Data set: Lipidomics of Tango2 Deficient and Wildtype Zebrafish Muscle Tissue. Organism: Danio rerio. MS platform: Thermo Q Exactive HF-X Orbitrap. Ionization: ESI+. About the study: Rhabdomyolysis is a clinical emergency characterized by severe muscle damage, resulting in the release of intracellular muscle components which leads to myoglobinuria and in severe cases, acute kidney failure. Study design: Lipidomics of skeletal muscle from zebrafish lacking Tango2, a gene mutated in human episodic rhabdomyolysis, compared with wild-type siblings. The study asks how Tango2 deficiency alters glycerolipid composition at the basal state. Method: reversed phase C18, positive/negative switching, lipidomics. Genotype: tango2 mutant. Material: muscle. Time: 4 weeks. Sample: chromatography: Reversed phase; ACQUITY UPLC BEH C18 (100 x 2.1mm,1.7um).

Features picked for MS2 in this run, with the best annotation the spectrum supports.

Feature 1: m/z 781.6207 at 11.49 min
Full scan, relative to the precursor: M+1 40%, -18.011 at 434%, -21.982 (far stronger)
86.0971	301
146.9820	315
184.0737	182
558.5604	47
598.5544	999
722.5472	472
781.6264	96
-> C43H87N2NaO6P+; most likely C43H87N2O6P as [M+Na]+. No structure assigned. Likely class: Sphingolipids. Confidence 0.95.
Assigned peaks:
- 86.0971 C5H12N+
- 146.9820 C2H5NaO4P+
- 598.5544 C38H73NNaO2+
- 722.5472 C40H78NNaO6P+
- 781.6264 C43H87N2NaO6P+ precursor

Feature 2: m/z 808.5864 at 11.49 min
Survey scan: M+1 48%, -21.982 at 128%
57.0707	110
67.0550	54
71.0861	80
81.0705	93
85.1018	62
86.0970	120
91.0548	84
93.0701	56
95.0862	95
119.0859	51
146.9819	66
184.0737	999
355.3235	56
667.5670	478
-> Composition C46H83NO8P+; not identified further. Likely class: Glycerophospholipids. Confidence 0.98.
Assigned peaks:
- 57.0707 C4H9+
- 67.0550 C5H7+
- 71.0861 C5H11+
- 81.0705 C6H9+
- 85.1018 C6H13+
- 86.0970 C5H12N+
- 91.0548 C7H7+
- 93.0701 C7H9+
- 95.0862 C7H11+
- 119.0859 C9H11+
- 184.0737 C5H15NO4P+
- 355.3235 C22H43O3+

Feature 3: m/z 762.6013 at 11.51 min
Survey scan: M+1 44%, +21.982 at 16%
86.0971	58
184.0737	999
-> Fragments are those of a phosphatidylcholine. Mass fits PC 34:0, C42H84NO8P, as [M+H]+.
Assigned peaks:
- 86.0971 C5H12N+
- 184.0737 C5H15NO4P+

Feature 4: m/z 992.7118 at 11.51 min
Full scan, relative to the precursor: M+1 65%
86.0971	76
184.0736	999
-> C60H99NO8P+; most likely C60H98NO8P as [M+H]+. No structure assigned. Likely class: Glycerophospholipids. Confidence 0.92.
Assigned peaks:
- 86.0971 C5H12N+
- 184.0736 C5H15NO4P+

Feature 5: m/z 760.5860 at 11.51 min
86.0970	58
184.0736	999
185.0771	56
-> C42H83NO8P+; most likely C42H82NO8P as [M+H]+. No structure assigned. Likely class: Glycerophospholipids. Confidence 0.93.
Assigned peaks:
- 86.0970 C5H12N+
- 184.0736 C5H15NO4P+

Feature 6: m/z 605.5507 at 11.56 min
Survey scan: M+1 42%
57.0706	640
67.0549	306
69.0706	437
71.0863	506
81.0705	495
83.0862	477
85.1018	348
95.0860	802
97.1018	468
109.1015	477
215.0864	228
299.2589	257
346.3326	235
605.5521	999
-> Composition C39H73O4+; not identified further. Likely class: Glycerolipids. Confidence 0.95.
Assigned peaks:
- 57.0706 C4H9+
- 67.0549 C5H7+
- 69.0706 C5H9+
- 71.0863 C5H11+
- 81.0705 C6H9+
- 83.0862 C6H11+
- 85.1018 C6H13+
- 95.0860 C7H11+
- 97.1018 C7H13+
- 109.1015 C8H13+
- 299.2589 C18H35O3+
- 605.5521 C39H73O4+ precursor

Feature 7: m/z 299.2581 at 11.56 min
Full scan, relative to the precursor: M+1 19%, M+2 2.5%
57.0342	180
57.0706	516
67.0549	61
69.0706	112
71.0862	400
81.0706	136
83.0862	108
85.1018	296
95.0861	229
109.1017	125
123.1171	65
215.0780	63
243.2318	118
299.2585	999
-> Composition C18H35O3+; not identified further. Likely class: Glycerolipids. Confidence 1.00. Co-elutes with 6, which gives this ion as a fragment: possibly formed in the source.
Assigned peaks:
- 57.0342 C3H5O+
- 57.0706 C4H9+
- 67.0549 C5H7+
- 69.0706 C5H9+
- 71.0862 C5H11+
- 81.0706 C6H9+
- 83.0862 C6H11+
- 85.1018 C6H13+
- 95.0861 C7H11+
- 109.1017 C8H13+
- 123.1171 C9H15+
- 243.2318 C15H31O2+
- 299.2585 C18H35O3+ precursor

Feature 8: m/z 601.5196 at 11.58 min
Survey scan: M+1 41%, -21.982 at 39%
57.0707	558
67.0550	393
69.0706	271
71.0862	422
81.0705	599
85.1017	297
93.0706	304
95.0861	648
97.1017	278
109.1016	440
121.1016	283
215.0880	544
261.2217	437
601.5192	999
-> Composition C39H69O4+; not identified further. Likely class: Glycerolipids. Confidence 0.99.
Assigned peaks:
- 57.0707 C4H9+
- 67.0550 C5H7+
- 69.0706 C5H9+
- 71.0862 C5H11+
- 81.0705 C6H9+
- 85.1017 C6H13+
- 93.0706 C7H9+
- 95.0861 C7H11+
- 97.1017 C7H13+
- 109.1016 C8H13+
- 121.1016 C9H13+
- 261.2217 C18H29O+
- 601.5192 C39H69O4+ precursor

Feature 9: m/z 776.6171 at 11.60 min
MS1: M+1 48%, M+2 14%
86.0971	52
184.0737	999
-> Lipid PC 35:0 (C43H86NO8P, [M+H]+); chains and positions are not fixed. Confidence 1.00.
Assigned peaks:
- 86.0971 C5H12N+
- 184.0737 C5H15NO4P+

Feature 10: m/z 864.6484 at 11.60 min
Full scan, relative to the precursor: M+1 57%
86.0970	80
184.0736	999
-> C50H91NO8P+; most likely C50H90NO8P as [M+H]+. No structure assigned. Likely class: Glycerophospholipids. Confidence 0.99.
Assigned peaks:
- 86.0970 C5H12N+
- 184.0736 C5H15NO4P+

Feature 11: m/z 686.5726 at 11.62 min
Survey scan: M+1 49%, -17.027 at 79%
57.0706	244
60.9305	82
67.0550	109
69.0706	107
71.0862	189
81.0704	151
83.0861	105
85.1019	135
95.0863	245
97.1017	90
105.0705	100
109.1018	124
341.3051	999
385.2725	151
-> Tentative composition C43H76NO5+.
Assigned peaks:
- 57.0706 C4H9+
- 67.0550 C5H7+
- 69.0706 C5H9+
- 71.0862 C5H11+
- 81.0704 C6H9+
- 83.0861 C6H11+
- 85.1019 C6H13+
- 95.0863 C7H11+
- 97.1017 C7H13+
- 105.0705 C8H9+
- 109.1018 C8H13+
- 341.3051 C21H41O3+

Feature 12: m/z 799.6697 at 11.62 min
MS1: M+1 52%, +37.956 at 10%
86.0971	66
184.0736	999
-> Lipid: SM 41:2;O2 (C46H91N2O6P, [M+H]+).
Assigned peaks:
- 86.0971 C5H12N+
- 184.0736 C5H15NO4P+

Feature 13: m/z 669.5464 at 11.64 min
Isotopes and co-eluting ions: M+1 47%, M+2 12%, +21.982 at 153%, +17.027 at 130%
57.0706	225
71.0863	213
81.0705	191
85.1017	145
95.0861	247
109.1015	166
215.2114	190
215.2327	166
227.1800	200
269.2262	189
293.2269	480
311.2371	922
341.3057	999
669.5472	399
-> Level 3: C43H72O5 | [M+H]+ | DG 18:0_22:6 or isomer. Compound class: diacylglycerol.
Assigned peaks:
- 95.0861 C7H11+
- 109.1015 C8H13+
- 227.1800 C17H23+
- 269.2262 C20H29+
- 293.2269 C22H29+
- 311.2371 C22H31O+
- 341.3057 C21H41O3+
- 669.5472 C43H73O5+ precursor

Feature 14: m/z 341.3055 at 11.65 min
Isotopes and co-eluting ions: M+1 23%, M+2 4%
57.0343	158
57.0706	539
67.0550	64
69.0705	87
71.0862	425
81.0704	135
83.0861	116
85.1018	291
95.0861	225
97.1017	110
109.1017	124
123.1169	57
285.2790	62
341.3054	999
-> Composition C21H41O3+; not identified further. Likely class: Glycerolipids. May be an in-source fragment. Confidence 1.00.
Assigned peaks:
- 57.0343 C3H5O+
- 57.0706 C4H9+
- 67.0550 C5H7+
- 69.0705 C5H9+
- 71.0862 C5H11+
- 81.0704 C6H9+
- 83.0861 C6H11+
- 85.1018 C6H13+
- 95.0861 C7H11+
- 97.1017 C7H13+
- 109.1017 C8H13+
- 123.1169 C9H15+
- 285.2790 C18H37O2+
- 341.3054 C21H41O3+ precursor

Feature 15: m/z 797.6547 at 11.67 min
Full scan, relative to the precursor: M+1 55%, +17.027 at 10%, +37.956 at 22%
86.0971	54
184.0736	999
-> Lipid SM 41:3;O2 (C46H89N2O6P, [M+H]+); chains and positions are not fixed. Confidence 0.98.
Assigned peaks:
- 86.0971 C5H12N+
- 184.0736 C5H15NO4P+

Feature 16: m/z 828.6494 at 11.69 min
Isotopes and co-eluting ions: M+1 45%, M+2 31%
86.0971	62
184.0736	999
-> Composition C47H91NO8P+; not identified further. Likely class: Glycerophospholipids. Confidence 1.00.
Assigned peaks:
- 86.0971 C5H12N+
- 184.0736 C5H15NO4P+

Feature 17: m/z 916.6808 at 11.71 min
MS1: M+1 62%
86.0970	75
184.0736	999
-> C54H95NO8P+; most likely C54H94NO8P as [M+H]+. No structure assigned. Likely class: Glycerophospholipids. Confidence 0.98.
Assigned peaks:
- 86.0970 C5H12N+
- 184.0736 C5H15NO4P+

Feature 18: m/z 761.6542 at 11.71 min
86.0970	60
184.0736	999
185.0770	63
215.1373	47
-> C43H90N2O6P+; most likely C43H89N2O6P as [M+H]+. No structure assigned. Likely class: Sphingolipids. Confidence 0.95.
Assigned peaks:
- 86.0970 C5H12N+
- 184.0736 C5H15NO4P+

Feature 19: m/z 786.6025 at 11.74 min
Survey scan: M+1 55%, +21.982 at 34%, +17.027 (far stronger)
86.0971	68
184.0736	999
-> Fragments are those of a phosphatidylcholine. Mass fits PC 36:2, C44H84NO8P, as [M+H]+.
Assigned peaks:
- 86.0971 C5H12N+
- 184.0736 C5H15NO4P+

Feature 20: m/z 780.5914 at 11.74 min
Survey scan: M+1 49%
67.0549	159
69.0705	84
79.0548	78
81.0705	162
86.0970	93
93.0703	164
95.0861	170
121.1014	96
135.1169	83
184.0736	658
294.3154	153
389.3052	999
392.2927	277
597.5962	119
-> Tentative composition C45H83NO7P+. Likely class: Glycerophospholipids. Confidence 0.88.
Assigned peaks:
- 67.0549 C5H7+
- 69.0705 C5H9+
- 79.0548 C6H7+
- 81.0705 C6H9+
- 86.0970 C5H12N+
- 93.0703 C7H9+
- 95.0861 C7H11+
- 121.1014 C9H13+
- 135.1169 C10H15+
- 184.0736 C5H15NO4P+
- 294.3154 C20H40N+
- 389.3052 C25H41O3+
- 392.2927 C20H43NO4P+

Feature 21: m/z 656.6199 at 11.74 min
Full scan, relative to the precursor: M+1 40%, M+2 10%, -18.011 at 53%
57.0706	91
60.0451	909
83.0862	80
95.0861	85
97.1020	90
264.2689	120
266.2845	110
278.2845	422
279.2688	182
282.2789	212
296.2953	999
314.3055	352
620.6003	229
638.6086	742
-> C40H82NO5+; most likely C40H81NO5 as [M+H]+. No structure assigned. Likely class: Sphingolipids. Confidence 0.99.
Assigned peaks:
- 57.0706 C4H9+
- 60.0451 C2H6NO+
- 83.0862 C6H11+
- 95.0861 C7H11+
- 97.1020 C7H13+
- 264.2689 C18H34N+
- 266.2845 C18H36N+
- 278.2845 C19H36N+
- 279.2688 C19H35O+
- 282.2789 C18H36NO+
- 296.2953 C19H38NO+
- 314.3055 C19H40NO2+
- 620.6003 C40H78NO3+
- 638.6086 C40H80NO4+

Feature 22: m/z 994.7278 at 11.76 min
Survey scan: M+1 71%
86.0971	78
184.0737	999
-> Lipid PC 52:10 (C60H100NO8P, [M+H]+); chains and positions are not fixed. Confidence 0.96.
Assigned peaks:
- 86.0971 C5H12N+
- 184.0737 C5H15NO4P+

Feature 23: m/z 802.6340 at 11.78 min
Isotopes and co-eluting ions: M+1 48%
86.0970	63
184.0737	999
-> PC 37:1, C45H88NO8P, [M+H]+; phosphatidylcholine by its class-specific fragments.
Assigned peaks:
- 86.0970 C5H12N+
- 184.0737 C5H15NO4P+

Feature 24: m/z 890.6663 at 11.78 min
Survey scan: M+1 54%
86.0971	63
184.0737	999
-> Lipid PC 44:6 (C52H92NO8P, [M+H]+); chains and positions are not fixed. Confidence 1.00.
Assigned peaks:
- 86.0971 C5H12N+
- 184.0737 C5H15NO4P+

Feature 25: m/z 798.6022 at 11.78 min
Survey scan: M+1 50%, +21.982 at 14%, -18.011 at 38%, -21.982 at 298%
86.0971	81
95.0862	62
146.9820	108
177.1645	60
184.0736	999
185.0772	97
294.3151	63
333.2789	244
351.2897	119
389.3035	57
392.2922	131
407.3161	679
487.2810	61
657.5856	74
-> Composition C43H86NNaO8P+; not identified further. Likely class: Glycerophospholipids. This ion alone may not settle the call. Confidence 0.91.
Assigned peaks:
- 86.0971 C5H12N+
- 95.0862 C7H11+
- 146.9820 C2H5NaO4P+
- 177.1645 C13H21+
- 389.3035 C23H42NaO3+
- 487.2810 C23H45NaO7P+

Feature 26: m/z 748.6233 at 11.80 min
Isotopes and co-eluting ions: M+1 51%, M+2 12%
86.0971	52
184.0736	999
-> Lipid: PC O-34:0 (C42H86NO7P, [M+H]+). Only the total of carbons and double bonds is known.
Assigned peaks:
- 86.0971 C5H12N+
- 184.0736 C5H15NO4P+

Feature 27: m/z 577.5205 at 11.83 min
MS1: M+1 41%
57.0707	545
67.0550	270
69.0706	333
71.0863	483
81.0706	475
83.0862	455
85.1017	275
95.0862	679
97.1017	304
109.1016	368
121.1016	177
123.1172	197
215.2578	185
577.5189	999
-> Tentative composition C37H69O4+.
Assigned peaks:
- 57.0707 C4H9+
- 67.0550 C5H7+
- 69.0706 C5H9+
- 71.0863 C5H11+
- 81.0706 C6H9+
- 83.0862 C6H11+
- 85.1017 C6H13+
- 95.0862 C7H11+
- 97.1017 C7H13+
- 109.1016 C8H13+
- 121.1016 C9H13+
- 123.1172 C9H15+
- 577.5189 C37H69O4+ precursor

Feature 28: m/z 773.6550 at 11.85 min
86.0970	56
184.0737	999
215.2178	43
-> [M+H]+ of SM 39:1;O2, C44H89N2O6P (rule-based lipid annotation).
Assigned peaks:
- 86.0970 C5H12N+
- 184.0737 C5H15NO4P+

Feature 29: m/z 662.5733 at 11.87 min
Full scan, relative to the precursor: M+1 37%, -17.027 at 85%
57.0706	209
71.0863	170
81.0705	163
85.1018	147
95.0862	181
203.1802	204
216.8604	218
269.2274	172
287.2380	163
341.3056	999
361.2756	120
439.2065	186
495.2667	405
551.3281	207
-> Tentative composition C41H76NO5+.
Assigned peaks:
- 57.0706 C4H9+
- 71.0863 C5H11+
- 81.0705 C6H9+
- 85.1018 C6H13+
- 95.0862 C7H11+
- 203.1802 C15H23+
- 269.2274 C20H29+
- 287.2380 C20H31O+
- 341.3056 C21H41O3+
- 361.2756 C23H37O3+

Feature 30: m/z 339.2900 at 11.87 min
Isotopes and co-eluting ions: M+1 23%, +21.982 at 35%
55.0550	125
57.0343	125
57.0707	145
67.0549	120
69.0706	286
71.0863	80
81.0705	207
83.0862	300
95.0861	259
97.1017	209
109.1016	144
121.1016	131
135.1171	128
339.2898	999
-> Composition C21H39O3+; not identified further. Likely class: Glycerolipids. May be an in-source fragment. Confidence 1.00.
Assigned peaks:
- 55.0550 C4H7+
- 57.0343 C3H5O+
- 57.0707 C4H9+
- 67.0549 C5H7+
- 69.0706 C5H9+
- 71.0863 C5H11+
- 81.0705 C6H9+
- 83.0862 C6H11+
- 95.0861 C7H11+
- 97.1017 C7H13+
- 109.1016 C8H13+
- 121.1016 C9H13+
- 135.1171 C10H15+
- 339.2898 C21H39O3+ precursor

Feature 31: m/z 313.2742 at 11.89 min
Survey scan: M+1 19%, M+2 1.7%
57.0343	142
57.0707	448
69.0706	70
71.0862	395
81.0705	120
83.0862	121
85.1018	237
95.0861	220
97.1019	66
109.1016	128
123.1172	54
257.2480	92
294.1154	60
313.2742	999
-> Composition C19H37O3+; not identified further. Likely class: Glycerolipids. May be an in-source fragment. Confidence 1.00.
Assigned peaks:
- 57.0343 C3H5O+
- 57.0707 C4H9+
- 69.0706 C5H9+
- 71.0862 C5H11+
- 81.0705 C6H9+
- 83.0862 C6H11+
- 85.1018 C6H13+
- 95.0861 C7H11+
- 97.1019 C7H13+
- 109.1016 C8H13+
- 123.1172 C9H15+
- 257.2480 C16H33O2+
- 313.2742 C19H37O3+ precursor

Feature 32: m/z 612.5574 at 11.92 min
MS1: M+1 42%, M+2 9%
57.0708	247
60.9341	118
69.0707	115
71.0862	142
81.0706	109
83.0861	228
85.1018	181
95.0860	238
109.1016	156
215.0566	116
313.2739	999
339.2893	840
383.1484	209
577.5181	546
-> [M+NH4]+ of DG 16:0_18:1, C37H70O5 (rule-based lipid annotation).
Assigned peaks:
- 57.0708 C4H9+
- 69.0707 C5H9+
- 71.0862 C5H11+
- 81.0706 C6H9+
- 83.0861 C6H11+
- 85.1018 C6H13+
- 95.0860 C7H11+
- 109.1016 C8H13+
- 313.2739 C19H37O3+
- 339.2893 C21H39O3+

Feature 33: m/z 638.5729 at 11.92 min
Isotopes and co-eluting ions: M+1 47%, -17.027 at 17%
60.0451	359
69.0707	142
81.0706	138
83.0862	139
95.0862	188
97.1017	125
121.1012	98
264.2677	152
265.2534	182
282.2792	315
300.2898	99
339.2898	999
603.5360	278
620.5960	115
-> Composition C39H76NO5+; not identified further. Likely class: Glycerolipids. Confidence 0.92.
Assigned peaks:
- 69.0707 C5H9+
- 81.0706 C6H9+
- 83.0862 C6H11+
- 95.0862 C7H11+
- 97.1017 C7H13+
- 121.1012 C9H13+
- 265.2534 C18H33O+
- 282.2792 C18H36NO+
- 300.2898 C18H38NO2+
- 339.2898 C21H39O3+
- 603.5360 C39H71O4+
